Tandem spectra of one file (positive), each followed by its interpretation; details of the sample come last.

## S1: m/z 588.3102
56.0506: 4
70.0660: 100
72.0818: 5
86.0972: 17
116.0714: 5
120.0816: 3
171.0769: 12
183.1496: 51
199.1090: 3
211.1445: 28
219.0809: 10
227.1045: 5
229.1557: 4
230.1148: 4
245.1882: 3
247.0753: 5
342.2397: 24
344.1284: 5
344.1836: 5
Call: Likely formula C26H45N5O8S ([M+H]+, ion C26H46N5O8S+). (p = 0.98). RT 5.6 min.
Annotated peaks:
m/z 344.1836 C15H26N3O6+
m/z 344.1284 C14H22N3O5S+
m/z 342.2397 C17H32N3O4+
m/z 211.1445 C11H19N2O2+
m/z 183.1496 C10H19N2O+
m/z 171.0769 C7H11N2O3+
m/z 116.0714 C5H10NO2+
m/z 86.0972 C5H12N+
m/z 72.0818 C4H10N+
m/z 70.0660 C4H8N+
m/z 56.0506 C3H6N+

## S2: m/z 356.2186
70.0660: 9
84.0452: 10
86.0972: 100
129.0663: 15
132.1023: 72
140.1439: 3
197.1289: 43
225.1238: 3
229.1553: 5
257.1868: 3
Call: Composition C17H30N3O5+; not identified further. (p = 1.00). RT 5.7 min.
Annotated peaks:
m/z 229.1553 C11H21N2O3+
m/z 197.1289 C10H17N2O2+
m/z 132.1023 C6H14NO2+
m/z 129.0663 C5H9N2O2+
m/z 86.0972 C5H12N+
m/z 84.0452 C4H6NO+
m/z 70.0660 C4H8N+

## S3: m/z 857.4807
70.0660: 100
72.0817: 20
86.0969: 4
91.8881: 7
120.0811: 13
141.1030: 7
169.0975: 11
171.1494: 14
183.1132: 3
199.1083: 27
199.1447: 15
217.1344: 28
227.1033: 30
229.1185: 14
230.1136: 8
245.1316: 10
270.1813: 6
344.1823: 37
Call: Composition C42H65N8O11+; not identified further. Likely class: Carboxylic acids and derivatives. (p = 0.93). RT 5.8 min.
Annotated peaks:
m/z 344.1823 C15H26N3O6+
m/z 270.1813 C13H24N3O3+
m/z 230.1136 C9H16N3O4+
m/z 229.1185 C10H17N2O4+
m/z 227.1033 C10H15N2O4+
m/z 217.1344 C13H17N2O+
m/z 199.1447 C10H19N2O2+
m/z 199.1083 C9H15N2O3+
m/z 171.1494 C9H19N2O+
m/z 169.0975 C8H13N2O2+
m/z 141.1030 C7H13N2O+
m/z 120.0811 C8H10N+
m/z 86.0969 C5H12N+
m/z 72.0817 C4H10N+
m/z 70.0660 C4H8N+

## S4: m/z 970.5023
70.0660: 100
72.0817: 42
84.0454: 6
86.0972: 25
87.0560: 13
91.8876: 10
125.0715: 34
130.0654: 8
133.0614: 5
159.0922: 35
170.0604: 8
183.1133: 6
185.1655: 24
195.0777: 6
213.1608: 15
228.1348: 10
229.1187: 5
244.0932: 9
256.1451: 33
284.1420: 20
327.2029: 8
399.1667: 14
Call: Composition C45H68N11O13+; not identified further. (p = 0.95). RT 5.8 min.
Annotated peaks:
m/z 284.1420 C18H20O3+•
m/z 256.1451 C15H18N3O+
m/z 244.0932 C9H14N3O5+
m/z 229.1187 C10H17N2O4+
m/z 228.1348 C10H18N3O3+
m/z 213.1608 C11H21N2O2+
m/z 195.0777 C9H11N2O3+
m/z 185.1655 C10H21N2O+
m/z 183.1133 C9H15N2O2+
m/z 170.0604 C11H8NO+
m/z 159.0922 C10H11N2+
m/z 133.0614 C4H9N2O3+
m/z 130.0654 C9H8N+
m/z 125.0715 C6H9N2O+
m/z 87.0560 C3H7N2O+
m/z 86.0972 C5H12N+
m/z 84.0454 C4H6NO+
m/z 72.0817 C4H10N+
m/z 70.0660 C4H8N+

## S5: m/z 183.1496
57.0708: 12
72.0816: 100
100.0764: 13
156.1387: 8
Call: Composition C10H19N2O+; not identified further. (p = 1.00). RT 5.9 min.
Annotated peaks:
m/z 156.1387 C9H18NO+ (loss of HCN)
m/z 100.0764 C5H10NO+ (loss of C5H9N)
m/z 72.0816 C4H10N+
m/z 57.0708 C4H9+

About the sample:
Source: Bifidobacterium longum
Mass spectrometer: Q Exactive
Study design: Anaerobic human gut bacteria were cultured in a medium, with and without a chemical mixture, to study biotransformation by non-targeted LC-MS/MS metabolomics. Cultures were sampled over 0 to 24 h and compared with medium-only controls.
Run details: extract: methanol-water 4:1; method: C18 reverse phase, positive ESI, Q Exactive; time: 18 h; strain: ATCC 15697; treatment: no chemical mixture (control)
Title: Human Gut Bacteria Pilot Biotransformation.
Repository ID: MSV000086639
